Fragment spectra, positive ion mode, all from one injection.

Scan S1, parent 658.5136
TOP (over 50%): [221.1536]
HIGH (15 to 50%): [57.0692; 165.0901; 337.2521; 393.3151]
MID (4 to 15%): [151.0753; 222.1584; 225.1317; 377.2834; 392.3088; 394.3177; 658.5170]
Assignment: Unknown. RT 763 s.

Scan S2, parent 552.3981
TOP (over 50%): [104.1063 [C5H14NO+]; 184.0731; 552.4042 [C28H59NO7P+ (precursor)]]
HIGH (15 to 50%): [86.0961 [C5H12N+]]
MID (4 to 15%): [124.9997 [C2H6O4P+]]
Assignment: LPC 20:0, C28H58NO7P, [M+H]+; lysophosphatidylcholine by its class-specific fragments. RT 613 s.

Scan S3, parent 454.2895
TOP (over 50%): [313.2733]
HIGH (15 to 50%): [44.0489 [C2H6N+]; 62.0591 [C2H8NO+]; 314.2770; 454.2921 [C21H45NO7P+ (precursor)]]
MID (4 to 15%): [57.0692 [C4H9+]; 71.0849 [C5H11+]; 85.1004 [C6H13+]; 95.0842 [C7H11+]; 98.9827 [H4O4P+]; 216.0632; 282.2790; 315.2780; 393.2395; 436.2822]
Assignment: [M+H]+ of LPE 16:0, C21H44NO7P (rule-based lipid annotation). RT 519 s.

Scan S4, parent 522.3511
TOP (over 50%): [104.1059 [C5H14NO+]; 184.0723 [C5H15NO4P+]; 522.3560 [C26H53NO7P+ (precursor)]]
HIGH (15 to 50%): [86.0954 [C5H12N+]; 124.9987 [C2H6O4P+]]
MID (4 to 15%): [60.0798 [C3H10N+]; 185.0758]
Assignment: Fragments are those of a lysophosphatidylcholine. Mass fits LPC 18:1, C26H52NO7P, as [M+H]+. Double-bond position and branching are not determined. RT 530 s.

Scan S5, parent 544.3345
TOP (over 50%): [184.0727 [C5H15NO4P+]; 544.3404 [C28H51NO7P+ (precursor)]]
HIGH (15 to 50%): [86.0952 [C5H12N+]; 104.1058 [C5H14NO+]; 124.9990 [C2H6O4P+]]
MID (4 to 15%): [60.0798 [C3H10N+]; 166.0626]
Assignment: [M+H]+ of LPC 20:4, C28H50NO7P (rule-based lipid annotation). RT 502 s.

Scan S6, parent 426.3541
TOP (over 50%): [85.0272 [C4H5O2+]; 426.3569 [C25H48NO4+ (precursor)]]
MID (4 to 15%): [57.0325 [C3H5O+]; 60.0800 [C3H10N+]; 67.0528 [C5H7+]; 69.0687 [C5H9+]; 86.0310; 144.1008 [C7H14NO2+]]
LOW (up to 4%): [84.0795 [C5H10N+]; 95.0855 [C7H11+]]
Assignment: The ion is C25H48NO4+. Class: Fatty Acyls. RT 502 s.

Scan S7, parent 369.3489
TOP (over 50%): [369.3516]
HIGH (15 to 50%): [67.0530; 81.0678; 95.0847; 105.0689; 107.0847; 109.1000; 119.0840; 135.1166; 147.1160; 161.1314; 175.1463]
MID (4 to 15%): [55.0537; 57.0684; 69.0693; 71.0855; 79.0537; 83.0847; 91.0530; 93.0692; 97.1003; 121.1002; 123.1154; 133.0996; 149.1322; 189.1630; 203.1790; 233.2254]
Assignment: Not annotated. RT 737 s.

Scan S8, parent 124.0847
TOP (over 50%): [124.0858 [C6H10N3+ (precursor)]]
HIGH (15 to 50%): [42.0333 [C2H4N+ (loss of C4H6N2)]; 83.0594 [C4H7N2+ (loss of C2H3N)]]
MID (4 to 15%): [43.0367; 122.0950]
Assignment: The ion is C6H10N3+. RT 774 s.

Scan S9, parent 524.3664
TOP (over 50%): [104.1059 [C5H14NO+]; 184.0724 [C5H15NO4P+]; 524.3710 [C26H55NO7P+ (precursor)]]
HIGH (15 to 50%): [86.0953 [C5H12N+]; 124.9989 [C2H6O4P+]]
MID (4 to 15%): [60.0799 [C3H10N+]; 166.0616 [C5H13NO3P+]; 185.0754]
Assignment: Fragments are those of a lysophosphatidylcholine. Mass fits LPC 18:0, C26H54NO7P, as [M+H]+. RT 570 s.

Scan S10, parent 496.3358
TOP (over 50%): [104.1059 [C5H14NO+]; 184.0724 [C5H15NO4P+]; 496.3396 [C24H51NO7P+ (precursor)]]
HIGH (15 to 50%): [86.0954 [C5H12N+]; 124.9990 [C2H6O4P+]]
MID (4 to 15%): [60.0800 [C3H10N+]; 166.0613 [C5H13NO3P+]; 185.0759]
Assignment: LPC 16:0, C24H50NO7P, [M+H]+; lysophosphatidylcholine by its class-specific fragments. RT 518 s.

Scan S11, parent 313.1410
TOP (over 50%): [91.0534 [C7H7+]; 105.0322 [C7H5O+]; 149.0583 [C9H9O2+]]
HIGH (15 to 50%): [77.0374 [C6H5+]; 149.0223 [C8H5O3+]]
MID (4 to 15%): [92.0574; 104.1059; 106.0358; 150.0607]
Assignment: C19H21O4+; most likely C19H20O4 as [M+H]+. No structure assigned. RT 520 s.
Ranked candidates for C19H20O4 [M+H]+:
- 0.19 Neopentyl glycol dibenzoate, CC(C)(COC(=O)c1ccccc1)COC(=O)c1ccccc1
- 0.09 Benzyl butyl phthalate, CCCCOC(=O)c1ccccc1C(=O)OCc1ccccc1
- 0.72 none of these

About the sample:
Sample origin: Mus musculus
Instrument: impact II
Material: erythrocytes
Method: reversed-phase C18, positive mode, Impact II QTOF
Title: Analysis of dietary 13C6 isotope tracing through untargeted metabolomics - Reversephasepositive part
Repository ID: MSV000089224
